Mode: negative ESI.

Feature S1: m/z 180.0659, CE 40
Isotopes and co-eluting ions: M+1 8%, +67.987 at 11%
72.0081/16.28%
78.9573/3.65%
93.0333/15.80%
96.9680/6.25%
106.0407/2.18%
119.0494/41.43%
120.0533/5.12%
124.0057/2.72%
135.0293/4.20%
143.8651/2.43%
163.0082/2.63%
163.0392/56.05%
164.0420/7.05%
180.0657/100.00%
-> [M-H]-, C9H11NO3, c1(CC(N)C(=O)O)ccc(O)cc1, Tyrosine [level 2] A positional isomer or stereoisomer could give the same spectrum. (Carboxylic acids and derivatives). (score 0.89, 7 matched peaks). RT = 0.9 min.
Annotated peaks: 72.0081 C2H2NO2- loss of C7H8O; 93.0333 C6H5O- (piece *c1ccc(O)cc1); 119.0494 C8H7O- loss of CH3NO2; 163.0392 C9H7O3- loss of NH3; 180.0657 C9H10NO3- (precursor)

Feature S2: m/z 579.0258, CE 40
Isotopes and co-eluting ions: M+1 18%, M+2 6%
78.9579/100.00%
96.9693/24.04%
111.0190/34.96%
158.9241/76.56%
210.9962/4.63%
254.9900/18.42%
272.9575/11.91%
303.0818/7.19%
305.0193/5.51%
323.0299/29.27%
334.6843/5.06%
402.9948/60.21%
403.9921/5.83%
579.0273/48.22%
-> Uridine 5'-diphosphoglucuronic acid, C15H22N2O18P2, [M-H]-, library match (level 2). SMILES O=C(O)C1OC(OP(=O)(O)OP(=O)(O)OCC2OC(n3ccc(O)nc3=O)C(O)C2O)C(O)C(O)C1O Regioisomers cannot be ruled out by MS2. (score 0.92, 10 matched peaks). RT = 1.0 min.
Annotated peaks: 78.9579 O3P-; 96.9693 H2O4P-; 111.0190 C4H3N2O2-; 254.9900 C6H8O9P-; 305.0193 C14H10O6P-; 323.0299 C14H12O7P-; 402.9948 C14H13O10P2- loss of CH8N2O8; 579.0273 C15H21N2O18P2- (precursor)

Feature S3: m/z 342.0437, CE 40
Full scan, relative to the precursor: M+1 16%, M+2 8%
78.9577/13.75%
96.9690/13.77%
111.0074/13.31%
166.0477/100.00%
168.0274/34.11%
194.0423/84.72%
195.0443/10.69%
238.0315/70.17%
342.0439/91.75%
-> Likely formula C11H15NO10 ([M+Na-2H]-, ion C11H13NNaO10-). Likely class: Carboxylic acids and derivatives. Another ion of the same compound would help confirm this. RT = 0.9 min.
Annotated peaks: 111.0074 C5H3O3-; 166.0477 C6H9NNaO3- loss of C5H4O7; 168.0274 C5H7NNaO4- loss of C6H6O6; 194.0423 C7H9NNaO4- loss of C4H4O6; 238.0315 C8H9NNaO6- loss of C3H4O4; 342.0439 C11H13NNaO10- (precursor)

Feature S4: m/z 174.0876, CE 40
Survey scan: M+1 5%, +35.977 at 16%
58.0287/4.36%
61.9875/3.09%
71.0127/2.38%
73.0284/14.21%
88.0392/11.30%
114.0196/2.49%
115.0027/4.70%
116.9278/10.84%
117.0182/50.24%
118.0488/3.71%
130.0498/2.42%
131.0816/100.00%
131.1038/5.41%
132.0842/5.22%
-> Likely formula C6H13N3O3 ([M-H]-, ion C6H12N3O3-). Likely class: Carboxylic acids and derivatives. RT = 1.0 min.
Structure candidates for C6H13N3O3 [M-H]-, most likely first: Citrulline, NC(=O)NCCCC(N)C(=O)O 0.30; none of these 0.70
Annotated peaks: 58.0287 C2H4NO- loss of C4H8N2O2; 73.0284 C3H5O2- loss of C3H7N3O; 88.0392 C3H6NO2- loss of C3H6N2O; 131.0816 C5H11N2O2- loss of HNCO

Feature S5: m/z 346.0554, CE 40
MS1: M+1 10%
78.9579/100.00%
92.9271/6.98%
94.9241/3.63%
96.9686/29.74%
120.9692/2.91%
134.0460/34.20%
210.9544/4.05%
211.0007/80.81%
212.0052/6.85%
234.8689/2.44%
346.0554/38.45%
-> Composition C10H13N5O7P-; not identified further. Likely class: Purine nucleotides. RT = 0.9 min.
Annotated peaks: 78.9579 O3P-; 96.9686 H2O4P-; 134.0460 C5H4N5-; 346.0554 C10H13N5O7P- (precursor)

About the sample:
Species: Homo sapiens
Acquired on: Thermo Q Exactive HF-X Orbitrap
Study design: Untargeted metabolomics of ferroptosis-resistant gastric cancer cells (SNU-668, Erastin-resistant) with ESRP1 knocked down by shRNA versus non-targeting control shRNA. The study asks how loss of ESRP1 changes cell metabolism.
Material: gastric cancer cells
Method: negative ion mode
Strain: SNU-668 Erastin-resistant
Genotype: non-targeting control shRNA
This injection: treatment: Control
Project: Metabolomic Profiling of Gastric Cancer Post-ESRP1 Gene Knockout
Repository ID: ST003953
